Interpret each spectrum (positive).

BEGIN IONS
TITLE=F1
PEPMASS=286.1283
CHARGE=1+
84.045 2
84.082 2
85.030 1
96.045 7 C5H6NO+
97.029 6 C5H5O2+
105.045 1
107.049 100 C7H7O+
108.054 6
110.072 1
115.040 2
116.069 1
127.040 2
129.102 2
136.076 1
144.065 23 C6H10NO3+
145.050 3
152.056 8 C4H10NO5+
162.075 28 C6H12NO4+
163.078 2
175.115 2
268.114 1
END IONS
Ion C13H20NO6+, likely [M+H]+ of C13H19NO6; structure open. Class: Phenols. (p = 0.98). Retention time: 18 s.

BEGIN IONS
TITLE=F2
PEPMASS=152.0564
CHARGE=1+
82.043 4
93.010 6
98.975 5
107.035 6 C4H3N4+ (loss of CH3NO)
110.035 34 C4H4N3O+ (loss of CH2N2)
128.045 8
135.030 100 C5H3N4O+ (loss of NH3)
136.034 7
152.057 27 C5H6N5O+ (precursor)
END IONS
The ion is C5H6N5O+. (p = 1.00). Retention time: 20 s.

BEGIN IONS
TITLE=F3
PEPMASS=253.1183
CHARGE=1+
70.064 1
79.055 1
84.045 8 C4H6NO+
86.096 1
95.052 2
102.055 3
103.057 4
107.049 100 C7H7O+
108.053 6
110.071 2
112.087 1
119.052 2
120.080 27 C8H10N+
121.086 2
123.043 3
130.050 28 C5H8NO3+
136.075 16 C8H10NO+
147.045 4
147.074 3
148.066 1
165.053 6
182.081 2
195.113 1
END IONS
Ion C12H17N2O4+, likely [M+H]+ of C12H16N2O4; structure open. Class: Carboxylic acids and derivatives. (p = 0.95). Retention time: 25 s.
Structure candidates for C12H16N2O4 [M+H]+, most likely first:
  NC(CCC(=O)NCc1ccc(O)cc1)C(=O)O: 18%
  NC(=O)CCC(NCc1ccc(O)cc1)C(=O)O: 8%
  other: 74%

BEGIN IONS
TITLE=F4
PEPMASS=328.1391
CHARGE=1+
87.045 25 C4H7O2+
91.054 3
95.050 10
103.054 3
112.039 2
120.080 13
123.044 63 C7H7O2+
124.049 4
130.066 4
132.080 14
134.097 2
140.047 20 C7H8O3+•
144.079 6
146.117 9
149.060 3
155.070 68 C8H11O3+
156.075 5
161.068 4
162.091 5 C10H12NO+
166.064 3
166.087 4 C9H12NO2+
171.081 4
174.090 2
178.085 3
181.085 4
183.065 100 C9H11O4+
184.069 9
198.091 9 C13H12NO+
202.086 3
244.097 14 C14H14NO3+ (loss of CH8O4)
246.111 5 C14H16NO3+ (loss of CH6O4)
264.124 21 C14H18NO4+ (loss of CH2O2 + H2O)
265.125 3
292.117 13 C15H18NO5+ (loss of 2 H2O)
293.120 2
310.128 7 C15H20NO6+ (loss of H2O)
END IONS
The ion is C15H22NO7+. (p = 0.98). Retention time: 32 s.

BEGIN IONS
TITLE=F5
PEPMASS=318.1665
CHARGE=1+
84.046 11
86.097 76 C5H12N+
87.101 4
102.056 7
124.039 26 C6H6NO2+
130.050 19 C5H8NO3+
141.103 4
143.117 100 C7H15N2O+
144.121 9
145.061 8 C5H9N2O3+
148.061 27 C5H10NO4+
170.046 15 C7H8NO4+
171.116 4
175.115 3
183.115 8
187.073 13
204.099 6
END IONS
Ion C13H24N3O6+, likely [M+H]+ of C13H23N3O6; structure open. Class: Polypeptides. (p = 0.94). Retention time: 35 s.
Structure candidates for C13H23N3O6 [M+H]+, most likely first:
  Gly-Ile-Glu, CCC(C)C(NC(=O)CN)C(=O)NC(CCC(=O)O)C(=O)O: 44%
  other: 56%

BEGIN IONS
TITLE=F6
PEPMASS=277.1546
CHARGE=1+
87.045 3
104.050 2
128.049 3
132.044 100 C8H6NO+
133.047 7
146.060 57 C9H8NO+
147.064 3
174.054 1
190.086 64 C11H12NO2+ (loss of C4H9NO)
191.089 7
218.081 71 C12H12NO3+ (loss of C3H9N)
219.082 7
220.087 1
277.155 8 C15H21N2O3+ (precursor)
END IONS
Best ion formula, uncertain: C15H21N2O3+. (p = 0.81). Retention time: 83 s.
Structure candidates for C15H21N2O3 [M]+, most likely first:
  C[N+](C)(C)CCOC(=O)CC1C(=O)Nc2ccccc21 (in silico): 13%
  other: 87%

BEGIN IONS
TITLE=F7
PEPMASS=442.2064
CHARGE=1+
177.055 10 C10H9O3+
221.039 2
221.081 100 C12H13O4+
222.084 15
223.087 4
383.133 32 C18H23O9+ (loss of C3H9N)
384.135 6
442.213 4
END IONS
Ion C21H32NO9+, likely [M]+ of C21H32NO9; structure open. (p = 0.92). Retention time: 112 s.
Structure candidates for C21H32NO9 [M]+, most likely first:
  COc1cc(C=CC(=O)OCC[N+](C)(C)C)ccc1OC1OC(CO)C(O)C(O)C1O (in silico): 19%
  other: 81%

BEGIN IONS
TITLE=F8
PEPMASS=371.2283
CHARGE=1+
84.081 24 C5H10N+
85.083 3
129.102 100 C6H13N2O+
130.106 7
139.088 6 C7H11N2O+
157.098 4
195.112 7 C10H15N2O2+
222.125 6
223.106 6
240.136 24
247.929 4
258.151 7
260.198 6
353.218 5 C17H29N4O4+ (loss of H2O)
371.230 11 C17H31N4O5+ (precursor)
END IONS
The ion is C17H31N4O5+. (p = 1.00). Retention time: 122 s.
Structure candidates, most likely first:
  Glu-Lys-Leu, CC(C)CC(NC(=O)C(CCCCN)NC(=O)C(N)CCC(=O)O)C(=O)O as [M+H-H2O]+: 6%
  CC(C)CC(NC(=O)C(CCCCN)NC(=O)C1CCC(=O)N1)C(=O)O as [M+H]+ (in silico): 4%
  Glu-Lys-Ile, CCC(C)C(NC(=O)C(CCCCN)NC(=O)C(N)CCC(=O)O)C(=O)O as [M+H-H2O]+: 4%
  other: 86%

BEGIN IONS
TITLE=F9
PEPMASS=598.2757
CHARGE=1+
145.029 1
155.117 3 C8H15N2O+
172.144 6 C8H18N3O+
203.094 1
265.086 28 C17H13O3+
266.089 5
268.099 1
290.082 3 C18H12NO3+
291.064 8 C18H11O4+
292.069 1
293.081 4 C18H13O4+
308.091 1
310.105 1
328.119 1
336.159 1
337.156 1
347.139 5 C21H19N2O3+
348.123 32 C21H18NO4+
349.126 7
350.136 2
362.139 3 C22H20NO4+
365.152 3 C21H21N2O4+
366.150 1
367.165 1
418.212 5 C25H28N3O3+
419.197 19 C25H27N2O4+
420.200 5
421.207 1
436.223 67 C25H30N3O4+
437.226 19
438.228 3
580.269 2
581.249 15 C31H37N2O9+ (loss of NH3)
582.252 5
583.259 1
598.276 100 C31H40N3O9+ (precursor)
END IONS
Ion C31H40N3O9+, likely [M+H]+ of C31H39N3O9; structure open. Class: Organooxygen compounds. (p = 0.97). Retention time: 173 s.
Structure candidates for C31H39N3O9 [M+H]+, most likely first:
  O=C1C=Cc2ccc(OC3OC(CO)C(O)C(O)C3O)c(c2)Oc2ccc(cc2)C=CC(=O)NCCCNCCCCN1: 46%
  O=C1C=Cc2ccc(cc2)Oc2cc(ccc2OC2OC(CO)C(O)C(O)C2O)C=CC(=O)NCCCNCCCCN1 (in silico): 6%
  other: 48%

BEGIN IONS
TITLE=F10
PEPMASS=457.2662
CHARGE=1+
70.069 4
72.082 8
84.046 9
86.097 19 C5H12N+
102.058 4
116.070 22 C5H10NO2+
129.101 7 C6H13N2O+
181.096 7 C9H13N2O2+
183.149 5 C10H19N2O+
185.095 4
185.165 100 C10H21N2O+
186.168 13
209.091 11 C10H13N2O3+
213.158 30
214.160 3
215.140 4
217.081 3
227.102 76 C10H15N2O4+
228.107 8
243.129 5 C6H19N4O6+
245.112 5 C10H17N2O5+
342.201 4 C16H28N3O5+
END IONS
Ion C21H37N4O7+, likely [M+H]+ of C21H36N4O7; structure open. (p = 1.00). Retention time: 182 s.
Structure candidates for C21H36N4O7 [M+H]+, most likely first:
  CC(C)CC(NC(=O)C(N)C(C)C)C(=O)NC(CCC(=O)O)C(=O)N1CCCC1C(=O)O (in silico): 8%
  CCC(C)C(NC(=O)C(N)C(C)C)C(=O)NC(CCC(=O)O)C(=O)N1CCCC1C(=O)O (in silico): 5%
  other: 87%

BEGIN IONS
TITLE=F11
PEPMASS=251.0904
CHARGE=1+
91.055 17 C7H7+
115.055 4 C9H7+
118.040 5
119.049 49 C8H7O+
120.052 3
121.027 3
132.020 7
132.056 3
133.027 2
134.035 3
135.043 6 C8H7O2+
136.050 7
145.029 4
146.036 4
147.043 82 C9H7O2+
148.047 8
149.023 7 C8H5O3+
151.037 4
157.039 7
162.031 3
163.038 8
164.046 16 C9H8O3+•
175.038 100 C10H7O3+ (loss of C3H8O2)
176.042 8
179.069 18 C10H11O3+ (loss of C3H4O2)
190.063 3
191.034 4 C10H7O4+ (loss of C3H8O)
192.040 4
193.045 2
207.064 50 C11H11O4+ (loss of C2H4O)
208.036 4
208.068 6
221.044 4 C11H9O5+ (loss of C2H6)
235.059 9 C12H11O5+ (loss of CH4)
236.066 6
251.090 55 C13H15O5+ (precursor)
END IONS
The ion is C13H15O5+. Class: Cinnamic acids and derivatives. (p = 1.00). Retention time: 189 s.

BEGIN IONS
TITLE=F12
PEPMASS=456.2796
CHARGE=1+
70.065 24 C4H8N+
84.044 8 C4H6NO+
84.081 7 C5H10N+
86.098 5
101.072 10 C4H9N2O+
110.069 13
115.087 45 C5H11N2O+
116.071 5 C5H10NO2+
116.090 6
129.065 6 C5H9N2O2+
129.102 18 C6H13N2O+
132.101 20 C6H14NO2+
136.076 8 C8H10NO+
155.116 8
157.108 7 C6H13N4O+
182.128 24 C9H16N3O+
183.112 29
183.147 24
187.145 6
198.122 59
199.122 6 C13H15N2+
200.137 22
209.088 5 C5H13N4O5+
210.126 5
211.143 7 C11H19N2O2+
212.143 4 C15H18N+
226.118 100 C10H16N3O3+
227.120 20
228.131 13 C5H18N5O5+
244.123 5
280.171 5 C19H22NO+
325.183 15
326.192 4
341.217 16 C16H29N4O4+
359.223 7
456.279 8 C21H38N5O6+ (precursor)
END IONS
Ion C21H38N5O6+, likely [M+H]+ of C21H37N5O6; structure open. (p = 0.98). Retention time: 197 s.
Structure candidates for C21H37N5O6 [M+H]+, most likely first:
  CC(C)CC(NC(=O)C(NC(=O)C(CCC(N)=O)NC(=O)C1CCCN1)C(C)C)C(=O)O (in silico): 8%
  CCC(C)C(NC(=O)C(NC(=O)C(CCC(N)=O)NC(=O)C1CCCN1)C(C)C)C(=O)O (in silico): 7%
  other: 85%

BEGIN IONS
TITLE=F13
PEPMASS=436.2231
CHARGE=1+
70.065 6 C4H8N+
86.097 8 C5H12N+
107.048 5
110.071 9 C5H8N3+
119.049 9 C8H7O+
120.075 6
129.102 8 C6H13N2O+
136.070 7
145.030 15
146.035 18 C7H4N3O+
155.115 8
172.143 7
202.088 8 C12H12NO2+
203.095 22 C12H13NO2+•
235.075 6 C16H11O2+
265.085 46
266.093 12 C15H12N3O2+
290.081 24 C18H12NO3+
291.067 61 C18H11O4+
292.071 14
293.081 11 C18H13O4+
320.128 5 C20H18NO3+
337.163 6
347.138 11 C21H19N2O3+ (loss of C4H11NO)
348.122 100 C21H18NO4+ (loss of C4H12N2)
349.128 37
350.135 6
362.140 10 C22H20NO4+ (loss of C3H10N2)
365.144 7
418.214 10 C25H28N3O3+ (loss of H2O)
419.197 69 C25H27N2O4+ (loss of NH3)
420.201 15
421.189 5
436.220 70 C25H30N3O4+ (precursor)
END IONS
Ion C25H30N3O4+, likely [M+H]+ of C25H29N3O4; structure open. (p = 0.97). Retention time: 215 s.
Structure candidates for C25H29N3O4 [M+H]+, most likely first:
  Cadabicine, O=C1C=Cc2ccc(O)c(c2)Oc2ccc(cc2)C=CC(=O)NCCCNCCCCN1: 28%
  O=C1C=Cc2ccc(cc2)Oc2cc(ccc2O)C=CC(=O)NCCCNCCCCN1 (in silico): 8%
  other: 64%

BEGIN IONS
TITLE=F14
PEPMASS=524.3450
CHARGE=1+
70.066 6
86.099 2
107.049 3
110.073 4
116.072 7
120.079 2
169.133 66 C9H17N2O+
170.135 6
185.164 7
197.128 100 C10H17N2O2+
198.131 16
213.158 8
214.162 2
215.141 4
310.213 44 C16H28N3O3+
311.219 11
381.285 8 C20H37N4O3+
382.286 2
409.282 13 C21H37N4O4+
410.281 4 C25H36N3O2+
524.343 3 C26H46N5O6+ (precursor)
END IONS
Ion C26H46N5O6+, likely [M+H]+ of C26H45N5O6; structure open. Class: Polypeptides. (p = 0.97). Retention time: 230 s.
Structure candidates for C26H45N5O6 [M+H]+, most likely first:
  CC(C)CC(NC(=O)C(N)C(C)C)C(=O)N1CCCC1C(=O)NC(C(=O)N1CCCC1C(=O)O)C(C)C: 45%
  CCC(C)C(NC(=O)C(N)C(C)C)C(=O)N1CCCC1C(=O)NC(C(=O)N1CCCC1C(=O)O)C(C)C (in silico): 5%
  other: 50%

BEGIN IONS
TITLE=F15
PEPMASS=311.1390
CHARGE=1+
107.049 100 C7H7O+
108.052 8
118.066 8
119.052 3
130.065 4
132.084 5
142.067 4
143.070 5 C7H11O3+
144.081 20 C10H10N+
146.060 80 C9H8NO+
147.043 3
147.065 10
159.091 5 C10H11N2+
170.062 4
175.040 3
188.070 61 C11H10NO2+
189.073 7
207.065 7
251.091 21
252.096 5
END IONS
Ion C18H19N2O3+, likely [M+H]+ of C18H18N2O3; structure open. (p = 0.99). Retention time: 238 s.
Structure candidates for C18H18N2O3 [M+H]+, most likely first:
  O=C(O)C(Cc1c[nH]c2ccccc12)NCc1ccc(O)cc1: 30%
  other: 70%

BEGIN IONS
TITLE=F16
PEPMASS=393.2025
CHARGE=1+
86.098 6
107.050 5 C7H7O+
147.041 5 C4H7N2O4+
175.038 10
207.068 12 C14H9NO+•
251.092 100 C13H15O5+
252.092 11
END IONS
The ion is C20H29N2O6+. Another ion of the same compound would help confirm this. (p = 0.93). Retention time: 245 s.

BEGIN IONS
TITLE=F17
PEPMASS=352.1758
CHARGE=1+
107.050 5 C7H7O+
175.039 7 C10H7O3+
207.066 15 C11H11O4+
251.091 100 C13H15O5+
252.093 17
253.095 5
END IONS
The ion is C18H26NO6+. (p = 0.98). Retention time: 247 s.

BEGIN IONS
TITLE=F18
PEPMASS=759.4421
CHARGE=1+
86.097 1
115.086 3
120.079 1
166.085 2
171.149 6 C9H19N2O+
186.087 1
198.123 8 C9H16N3O2+
199.144 14 C10H19N2O2+
200.142 1
226.118 32 C10H16N3O3+
227.123 4
283.139 7
284.141 2
301.145 1
312.228 2
333.156 6
334.143 4
339.209 1
351.166 8
352.175 2
361.148 2
402.214 1
409.277 1
430.209 2
431.192 8 C21H27N4O6+
432.196 3
448.219 100 C21H30N5O6+
449.222 23
450.225 4
561.303 11
562.303 3
594.361 1
759.443 8 C37H59N8O9+ (precursor)
END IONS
Ion C37H59N8O9+, likely [M+H]+ of C37H58N8O9; structure open. (p = 0.92). Retention time: 249 s.

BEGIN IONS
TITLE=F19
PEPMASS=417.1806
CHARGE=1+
107.050 68 C7H7O+
108.051 3
130.065 21 C9H8N+
144.079 10
146.061 23
165.053 3
188.070 100 C11H10NO2+
189.074 11
205.094 5
207.066 7 C11H11O4+
234.091 18 C16H12NO+
236.106 3
248.098 4
251.094 6
294.112 35 C18H16NO3+
295.119 6
311.138 4 C18H19N2O3+
357.132 5
END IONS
Ion C25H25N2O4+, likely [M+H]+ of C25H24N2O4; structure open. (p = 0.99). Retention time: 254 s.

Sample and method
Source given for the study: food metagenome
Acquired on: maXis
Extract: ethanol-water (19:1)
Method: C18 reverse phase UHPLC, ESI positive, Bruker maXis impact HD
Setting: solid material, frozen
Material: Mustard
Food category: food_source_complex
Title: GFOP - Food - Beverage - Data set 1
Repository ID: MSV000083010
